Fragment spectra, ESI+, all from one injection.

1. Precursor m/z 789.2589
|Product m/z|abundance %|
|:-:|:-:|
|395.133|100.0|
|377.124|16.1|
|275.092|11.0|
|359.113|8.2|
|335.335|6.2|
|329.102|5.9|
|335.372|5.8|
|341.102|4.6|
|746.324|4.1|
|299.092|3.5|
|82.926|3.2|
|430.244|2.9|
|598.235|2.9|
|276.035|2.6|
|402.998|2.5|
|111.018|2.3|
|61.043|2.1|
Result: Main product ions: 395.133 C19H23O9+, 377.124 C19H21O8+, 359.113 C19H19O7+, 341.102 C19H17O6+, 329.102 C18H17O6+, 275.092 C15H15O5+. Composition C38H45O18+; not identified further. Retention time: 3.5 min.

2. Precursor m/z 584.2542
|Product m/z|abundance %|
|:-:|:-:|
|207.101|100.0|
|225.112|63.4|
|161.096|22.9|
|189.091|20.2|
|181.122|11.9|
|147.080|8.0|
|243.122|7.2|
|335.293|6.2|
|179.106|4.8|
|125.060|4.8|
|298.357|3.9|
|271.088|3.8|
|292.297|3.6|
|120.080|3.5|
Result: C24H42NO15+; most likely C24H38O15 as [M+NH4]+. No structure assigned. Retention time: 3.7 min.

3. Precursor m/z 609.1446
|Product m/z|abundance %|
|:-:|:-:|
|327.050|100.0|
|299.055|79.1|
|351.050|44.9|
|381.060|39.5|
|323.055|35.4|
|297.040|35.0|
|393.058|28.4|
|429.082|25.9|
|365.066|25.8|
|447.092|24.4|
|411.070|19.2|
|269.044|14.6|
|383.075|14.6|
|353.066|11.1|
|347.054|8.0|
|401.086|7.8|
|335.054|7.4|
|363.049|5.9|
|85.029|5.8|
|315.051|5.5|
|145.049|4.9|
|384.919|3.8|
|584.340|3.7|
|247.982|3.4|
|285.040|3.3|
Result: Composition C27H29O16+; not identified further. Retention time: 3.8 min.

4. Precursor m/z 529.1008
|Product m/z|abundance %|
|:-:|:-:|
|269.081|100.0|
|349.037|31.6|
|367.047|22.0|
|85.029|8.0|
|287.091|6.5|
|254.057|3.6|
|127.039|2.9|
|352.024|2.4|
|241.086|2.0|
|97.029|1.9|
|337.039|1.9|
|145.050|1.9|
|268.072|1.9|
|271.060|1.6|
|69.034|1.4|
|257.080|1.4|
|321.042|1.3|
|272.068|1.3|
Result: Main product ions: 367.047 C16H15O8S+, 349.037 C16H13O7S+, 269.081 C16H13O4+, 85.029 C4H5O2+. C22H25O13S+; most likely C22H24O13S as [M+H]+. No structure assigned. Retention time: 4.0 min.

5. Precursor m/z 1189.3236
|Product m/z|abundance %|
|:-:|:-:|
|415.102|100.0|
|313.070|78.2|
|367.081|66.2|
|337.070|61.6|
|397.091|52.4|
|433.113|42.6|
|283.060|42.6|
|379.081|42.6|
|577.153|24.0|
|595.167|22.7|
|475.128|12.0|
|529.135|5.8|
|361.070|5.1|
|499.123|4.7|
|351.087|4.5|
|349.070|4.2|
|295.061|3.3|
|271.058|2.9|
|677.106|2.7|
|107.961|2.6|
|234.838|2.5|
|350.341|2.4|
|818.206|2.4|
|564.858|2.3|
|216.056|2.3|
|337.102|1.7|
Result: Composition C54H61O30+; not identified further. Retention time: 4.0 min.
Ranked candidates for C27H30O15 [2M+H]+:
- Saponarin, O=c1cc(-c2ccc(O)cc2)oc2cc(OC3OC(CO)C(O)C(O)C3O)c(C3OC(CO)C(O)C(O)C3O)c(O)c12, p=0.30
- Meloside A, O=c1cc(-c2ccc(O)cc2)oc2cc(O)c(C3OC(CO)C(O)C(O)C3OC3OC(CO)C(O)C(O)C3O)c(O)c12, p=0.08
- Isosaponarin, O=c1cc(-c2ccc(OC3OC(CO)C(O)C(O)C3O)cc2)oc2cc(O)c(C3OC(CO)C(O)C(O)C3O)c(O)c12, p=0.04
- not listed, p=0.58

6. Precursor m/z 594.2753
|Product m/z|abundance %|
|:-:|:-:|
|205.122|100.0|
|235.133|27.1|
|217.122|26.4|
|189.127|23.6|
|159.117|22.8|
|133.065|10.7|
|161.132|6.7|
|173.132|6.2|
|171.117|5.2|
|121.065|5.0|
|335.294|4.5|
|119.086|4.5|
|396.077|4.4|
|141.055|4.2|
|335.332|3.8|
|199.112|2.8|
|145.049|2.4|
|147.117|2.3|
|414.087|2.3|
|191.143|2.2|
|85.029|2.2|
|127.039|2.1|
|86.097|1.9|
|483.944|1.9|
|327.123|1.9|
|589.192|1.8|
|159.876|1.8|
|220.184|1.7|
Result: C26H44NO14+; most likely C26H40O14 as [M+NH4]+. No structure assigned. Retention time: 4.1 min.

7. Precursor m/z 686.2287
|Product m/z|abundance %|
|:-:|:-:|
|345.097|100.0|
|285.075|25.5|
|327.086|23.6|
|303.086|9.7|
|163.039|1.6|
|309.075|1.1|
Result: C30H40NO17+; most likely C30H36O17 as [M+NH4]+. No structure assigned. Retention time: 4.3 min.

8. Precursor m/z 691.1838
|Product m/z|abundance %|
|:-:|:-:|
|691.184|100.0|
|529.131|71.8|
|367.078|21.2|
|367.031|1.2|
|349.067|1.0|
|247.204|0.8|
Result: Assigned ions: 529.131 C24H26NaO12+, 367.078 C18H16NaO7+. Composition C30H36NaO17+; not identified further. Retention time: 4.3 min.

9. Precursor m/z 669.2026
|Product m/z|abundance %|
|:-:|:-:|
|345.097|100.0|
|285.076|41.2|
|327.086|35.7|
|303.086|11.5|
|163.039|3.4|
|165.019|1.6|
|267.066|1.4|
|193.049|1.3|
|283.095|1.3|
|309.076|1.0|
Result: Peaks explained: 345.097 C18H17O7+, 327.086 C18H15O6+, 285.076 C16H13O5+. Tentative composition C30H37O17+. Retention time: 4.3 min.

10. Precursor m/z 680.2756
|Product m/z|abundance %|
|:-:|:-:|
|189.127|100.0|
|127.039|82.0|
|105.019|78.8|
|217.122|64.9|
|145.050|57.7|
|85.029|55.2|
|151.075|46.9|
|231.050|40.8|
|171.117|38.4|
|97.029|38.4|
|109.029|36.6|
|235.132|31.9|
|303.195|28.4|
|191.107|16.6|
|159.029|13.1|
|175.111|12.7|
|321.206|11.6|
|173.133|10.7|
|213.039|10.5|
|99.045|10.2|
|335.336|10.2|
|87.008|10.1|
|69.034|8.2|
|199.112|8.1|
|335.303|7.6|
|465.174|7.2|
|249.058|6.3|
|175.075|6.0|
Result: C29H46NO17+; most likely C29H42O17 as [M+NH4]+. No structure assigned. Retention time: 4.3 min.

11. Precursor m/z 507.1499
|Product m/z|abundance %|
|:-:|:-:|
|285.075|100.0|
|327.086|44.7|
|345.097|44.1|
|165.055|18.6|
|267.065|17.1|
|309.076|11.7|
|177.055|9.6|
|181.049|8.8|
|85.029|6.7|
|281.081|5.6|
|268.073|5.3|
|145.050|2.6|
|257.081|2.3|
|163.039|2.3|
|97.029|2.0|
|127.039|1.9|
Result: C24H27O12+; most likely C24H26O12 as [M+H]+. No structure assigned. Retention time: 4.4 min.
Ranked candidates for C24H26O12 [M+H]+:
- dihydroisocoumarin glucoside, CC(=O)c1c(CC2Cc3cc(O)cc(O)c3C(=O)O2)cc(O)cc1OC1OC(CO)C(O)C(O)C1O, p=0.08
- CC(=O)c1c(O)cc(O)cc1CC1Cc2cc(OC3OC(CO)C(O)C(O)C3O)cc(O)c2C(=O)O1, p=0.08
- not listed, p=0.84

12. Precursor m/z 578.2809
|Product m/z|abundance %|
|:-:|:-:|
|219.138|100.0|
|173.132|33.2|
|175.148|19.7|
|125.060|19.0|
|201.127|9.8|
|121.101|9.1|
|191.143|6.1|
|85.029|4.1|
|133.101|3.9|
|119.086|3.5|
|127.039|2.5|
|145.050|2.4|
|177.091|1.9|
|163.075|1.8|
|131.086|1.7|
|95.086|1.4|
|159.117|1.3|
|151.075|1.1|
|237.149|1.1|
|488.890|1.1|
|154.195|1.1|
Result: C26H44NO13+; most likely C26H40O13 as [M+NH4]+. No structure assigned. Retention time: 4.4 min.

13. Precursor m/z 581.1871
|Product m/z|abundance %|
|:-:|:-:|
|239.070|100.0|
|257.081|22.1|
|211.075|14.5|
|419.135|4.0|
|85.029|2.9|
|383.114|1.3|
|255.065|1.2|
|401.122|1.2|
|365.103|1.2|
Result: Peaks explained: 257.081 C15H13O4+, 239.070 C15H11O3+, 211.075 C14H11O2+. Composition C27H33O14+; not identified further. Retention time: 4.5 min.

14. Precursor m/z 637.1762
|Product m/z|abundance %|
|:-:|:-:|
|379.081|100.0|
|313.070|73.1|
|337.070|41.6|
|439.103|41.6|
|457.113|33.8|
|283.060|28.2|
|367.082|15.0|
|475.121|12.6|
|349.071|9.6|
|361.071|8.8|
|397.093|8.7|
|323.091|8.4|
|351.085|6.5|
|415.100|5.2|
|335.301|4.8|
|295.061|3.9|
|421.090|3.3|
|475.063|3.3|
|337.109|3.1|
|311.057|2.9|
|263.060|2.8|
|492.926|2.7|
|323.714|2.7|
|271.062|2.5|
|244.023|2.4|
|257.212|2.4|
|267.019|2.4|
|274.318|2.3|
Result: Fragment formulas: 379.081 C21H15O7+, 313.070 C17H13O6+. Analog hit: Vitexin 2''-O-beta-D-glucoside | O=c1cc(-c2ccc(O)cc2)oc2c(C3OC(CO)C(O)C(O)C3OC3OC(CO)C(O)C(O)C3O)c(O)cc(O)c12 | [M+H]+ | delta +42.0106 | +C2H2O. That gives C29H32O16 ([M+H]+). Treat the relationship as a lead only. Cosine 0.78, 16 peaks. Retention time: 4.5 min.

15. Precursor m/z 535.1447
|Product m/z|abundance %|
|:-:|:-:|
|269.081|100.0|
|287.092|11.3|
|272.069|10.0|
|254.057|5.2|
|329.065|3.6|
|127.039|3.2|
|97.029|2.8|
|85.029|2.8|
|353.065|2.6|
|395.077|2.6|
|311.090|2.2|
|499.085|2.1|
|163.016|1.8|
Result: Fragment formulas: 287.092 C16H15O5+, 269.081 C16H13O4+. C25H27O13+; most likely C25H26O13 as [M+H]+. No structure assigned. Retention time: 4.5 min.
Ranked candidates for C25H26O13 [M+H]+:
- COc1ccc(C2=COc3cc(OC4OC(COC(=O)CC(=O)O)C(O)C(O)C4O)cc(O)c3C2O)cc1, p=0.20
- not listed, p=0.80

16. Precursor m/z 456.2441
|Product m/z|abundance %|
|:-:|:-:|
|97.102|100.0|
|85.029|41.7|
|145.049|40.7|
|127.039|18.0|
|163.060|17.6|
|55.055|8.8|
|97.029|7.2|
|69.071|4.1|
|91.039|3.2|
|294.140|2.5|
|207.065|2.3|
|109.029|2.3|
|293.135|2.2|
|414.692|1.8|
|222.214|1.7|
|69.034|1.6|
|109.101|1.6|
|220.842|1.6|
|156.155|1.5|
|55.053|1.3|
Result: C19H38NO11+; most likely C19H34O11 as [M+NH4]+. No structure assigned. Retention time: 4.5 min.

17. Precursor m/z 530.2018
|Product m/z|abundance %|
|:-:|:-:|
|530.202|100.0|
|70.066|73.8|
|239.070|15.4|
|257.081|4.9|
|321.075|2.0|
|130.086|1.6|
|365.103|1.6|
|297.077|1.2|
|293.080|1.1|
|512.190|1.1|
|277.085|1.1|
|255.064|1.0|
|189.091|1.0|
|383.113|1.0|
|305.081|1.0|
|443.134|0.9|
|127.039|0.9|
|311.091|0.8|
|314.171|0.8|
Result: Composition C27H32NO10+; not identified further. Retention time: 4.5 min.

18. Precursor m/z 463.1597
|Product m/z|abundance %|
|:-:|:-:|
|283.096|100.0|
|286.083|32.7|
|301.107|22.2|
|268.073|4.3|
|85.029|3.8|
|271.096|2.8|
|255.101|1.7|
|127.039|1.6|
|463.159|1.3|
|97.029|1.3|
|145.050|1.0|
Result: Main product ions: 301.107 C17H17O5+, 283.096 C17H15O4+. Composition C23H27O10+; not identified further. Retention time: 4.7 min.

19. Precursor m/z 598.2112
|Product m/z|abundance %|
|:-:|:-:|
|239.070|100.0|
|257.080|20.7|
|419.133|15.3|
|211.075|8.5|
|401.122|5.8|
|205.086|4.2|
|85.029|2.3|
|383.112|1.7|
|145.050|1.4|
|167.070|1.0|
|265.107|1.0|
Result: C27H36NO14+; most likely C27H32O14 as [M+NH4]+. No structure assigned. Retention time: 4.7 min.

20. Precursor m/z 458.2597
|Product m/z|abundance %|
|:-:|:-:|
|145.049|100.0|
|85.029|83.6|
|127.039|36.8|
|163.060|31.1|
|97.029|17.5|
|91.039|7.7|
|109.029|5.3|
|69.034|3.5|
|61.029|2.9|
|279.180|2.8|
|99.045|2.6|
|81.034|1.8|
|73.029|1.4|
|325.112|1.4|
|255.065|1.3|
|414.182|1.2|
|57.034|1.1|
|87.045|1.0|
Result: Main product ions: 163.060 C6H11O5+, 145.049 C6H9O4+, 127.039 C6H7O3+, 97.029 C5H5O2+, 91.039 C3H7O3+, 85.029 C4H5O2+. C19H40NO11+; most likely C19H36O11 as [M+NH4]+. No structure assigned. Retention time: 4.8 min.
Ranked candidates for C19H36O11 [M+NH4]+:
- CCCCCCCOC1OC(CO)C(OC2OC(CO)C(O)C(O)C2O)C(O)C1O, p=0.30
- CCCCCCCOC1OC(COC2OC(CO)C(O)C(O)C2O)C(O)C(O)C1O (in silico), p=0.06
- not listed, p=0.64

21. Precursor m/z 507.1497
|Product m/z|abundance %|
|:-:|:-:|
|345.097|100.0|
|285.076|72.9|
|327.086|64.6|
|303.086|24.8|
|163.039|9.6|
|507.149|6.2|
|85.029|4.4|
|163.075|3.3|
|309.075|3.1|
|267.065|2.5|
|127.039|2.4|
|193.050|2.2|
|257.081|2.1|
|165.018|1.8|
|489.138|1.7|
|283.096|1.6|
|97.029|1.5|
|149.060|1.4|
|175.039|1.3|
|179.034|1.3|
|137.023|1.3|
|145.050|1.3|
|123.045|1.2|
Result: Composition C24H27O12+; not identified further. Retention time: 4.8 min.

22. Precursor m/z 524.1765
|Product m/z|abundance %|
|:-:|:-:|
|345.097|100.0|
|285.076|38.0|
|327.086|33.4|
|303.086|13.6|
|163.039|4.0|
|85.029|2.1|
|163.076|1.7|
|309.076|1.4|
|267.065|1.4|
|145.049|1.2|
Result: C24H30NO12+; most likely C24H26O12 as [M+NH4]+. No structure assigned. Likely class: Organooxygen compounds. Retention time: 4.9 min.

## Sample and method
Organism or sample type: Aloe vera
Instrument: Orbitrap Fusion
This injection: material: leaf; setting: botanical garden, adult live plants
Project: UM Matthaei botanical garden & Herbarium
